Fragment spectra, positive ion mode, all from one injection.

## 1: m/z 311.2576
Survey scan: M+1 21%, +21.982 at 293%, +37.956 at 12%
55.0545 (2890) [C4H7+]
57.0336 (1277) [C3H5O+]
57.0701 (7807) [C4H9+]
67.0542 (9242) [C5H7+]
69.0699 (3244) [C5H9+]
71.0127 (1566) [C3H3O2+]
71.0855 (3308) [C5H11+]
79.0542 (3723) [C6H7+]
81.0699 (9999) [C6H9+]
83.0856 (1721) [C6H11+]
93.0700 (1935) [C7H9+]
95.0856 (6469) [C7H11+]
109.1013 (2798) [C8H13+]
121.1010 (1376) [C9H13+]
123.1167 (1626) [C9H15+]
135.1168 (1351) [C10H15+]
141.1274 (3032) [C9H17O+]
169.1223 (2429) [C10H17O2+]
169.1589 (1435) [C11H21O+]
183.1382 (5488) [C11H19O2+]
251.2375 (2063) [C17H31O+ (C2H4O2 lost)]
311.2561 (3874) [precursor]
Assignment: Ion formula C19H35O3+; adduct and structure open. Retention time: 10.3 min. CE 60.

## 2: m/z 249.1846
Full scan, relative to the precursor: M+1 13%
58.9606 (1056)
90.0464 (387)
91.0542 (764) [C7H7+]
103.0544 (381)
115.0542 (309)
117.0699 (1299) [C9H9+]
118.0414 (393)
118.0777 (1380) [C9H10+•]
133.0649 (3986) [C9H9O+]
161.0962 (9999) [C11H13O+ (C5H12O lost)]
176.1200 (593)
Assignment: Ion formula C16H25O2+; adduct and structure open. Likely class: Organooxygen compounds. Possibly formed in the source. Retention time: 10.7 min. CE 60.

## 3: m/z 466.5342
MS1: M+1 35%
53.0024 (99)
55.0544 (67) [C4H7+]
57.0701 (1006) [C4H9+]
58.0653 (1144) [C3H8N+]
71.0854 (458) [C5H11+]
85.1012 (139) [C6H13+]
90.9767 (61)
214.2523 (100) [C14H32N+]
242.2846 (388) [C16H36N+]
270.3151 (367) [C18H40N+]
466.5350 (9999) [precursor]
Assignment: Ion formula C32H68N+; adduct and structure open. Retention time: 10.9 min. CE 60.

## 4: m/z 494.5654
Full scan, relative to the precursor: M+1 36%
53.0024 (54)
54.9490 (272)
54.9521 (287)
55.0545 (51) [C4H7+]
57.0700 (1108) [C4H9+]
58.0653 (1186) [C3H8N+]
71.0856 (406) [C5H11+]
85.1012 (134) [C6H13+]
242.2838 (88) [C16H36N+]
268.2994 (80) [C18H38N+]
270.3157 (624) [C18H40N+]
298.3486 (52)
494.5665 (9999) [precursor]
Assignment: Ion formula C34H72N+; adduct and structure open. Likely class: Organonitrogen compounds. Retention time: 11.0 min. CE 60.

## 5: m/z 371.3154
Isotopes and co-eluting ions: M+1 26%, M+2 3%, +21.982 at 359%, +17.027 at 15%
55.0544 (3161) [C4H7+]
57.0700 (3200) [C4H9+ (piece *CCCC)]
59.0493 (1794)
71.0855 (3169) [C5H11+]
83.0491 (4204) [C5H7O+]
101.0598 (9999) [C5H9O2+]
111.0441 (6225) [C6H7O2+]
129.0547 (7660) [C6H9O3+]
143.0703 (380)
147.0652 (4089) [C6H11O4+]
Assignment: Putatively Di(2-ethylhexyl) adipate (C22H42O4, [M+H]+): CCCCC(CC)COC(=O)CCCCC(=O)OCC(CC)CCCC. Retention time: 11.0 min. CE 60.

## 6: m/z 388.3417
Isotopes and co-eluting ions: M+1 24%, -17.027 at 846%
55.0544 (3496) [C4H7+]
57.0700 (3249) [C4H9+]
58.0653 (748)
59.0493 (1490) [C3H7O+]
71.0855 (3591) [C5H11+]
83.0491 (3830) [C5H7O+]
91.0542 (2856) [C7H7+]
101.0598 (9999) [C5H9O2+]
111.0441 (5947) [C6H7O2+]
129.0546 (9052) [C6H9O3+]
143.0701 (515) [C7H11O3+]
147.0652 (8319) [C6H11O4+]
296.3312 (431) [C20H42N+ (C2H4O4 lost)]
Assignment: Ion formula C22H46NO4+; adduct and structure open. Retention time: 11.1 min. CE 60.

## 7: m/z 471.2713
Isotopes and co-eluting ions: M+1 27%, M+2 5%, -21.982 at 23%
57.0698 (328)
71.0856 (351)
80.9481 (355)
90.9765 (515)
201.1139 (316)
205.0560 (639)
215.0398 (449)
220.9350 (335)
229.0109 (1095) [C10H6NaO5+]
233.0516 (906)
247.0217 (5546) [C10H8NaO6+]
359.1466 (9999) [C18H24NaO6+]
471.2730 (8359) [precursor]
Assignment: C26H40NaO6+; most likely C26H40O6 as [M+Na]+. No structure assigned. Retention time: 11.1 min. CE 60.

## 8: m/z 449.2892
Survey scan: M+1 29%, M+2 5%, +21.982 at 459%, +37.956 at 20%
57.0700 (1010) [C4H9+]
71.0855 (911) [C5H11+]
108.0206 (796)
119.0128 (937)
136.0155 (2776) [C7H4O3+•]
151.0391 (1076) [C8H7O3+]
179.0339 (1889) [C9H7O4+]
207.0290 (9999) [C10H7O5+]
Assignment: C26H41O6+; most likely C26H40O6 as [M+H]+. No structure assigned. Likely class: Benzene and substituted derivatives. Retention time: 11.1 min. CE 60.
Possible structures for C26H40O6 [M+H]+ (probability): CCCCCCCCOC(=O)c1ccc(C(=O)OC)cc1C(=O)OCCCCCCCC (in silico), p=0.06; CCCCC(CC)COC(=O)c1ccc(C(=O)OC)cc1C(=O)OCC(CC)CCCC (in silico), p=0.05; not listed, p=0.89

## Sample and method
MS platform: Thermo Q Exactive Orbitrap
Study design: Fruits of Cormus domestica were analysed by metabolomics at three ripening stages after harvest to describe chemical composition and nutraceutical properties. Fruits from three trees were stored about 2 weeks per stage and sampled at T1, T2 and T3.
Sample: method: positive mode, data-dependent top5 MS2; material: cytokinin standard mix; run type: standard; chromatography: Reversed phase; ACQUITY UPLC BEH C18 (100 x 2.1mm,1.7um)
Title: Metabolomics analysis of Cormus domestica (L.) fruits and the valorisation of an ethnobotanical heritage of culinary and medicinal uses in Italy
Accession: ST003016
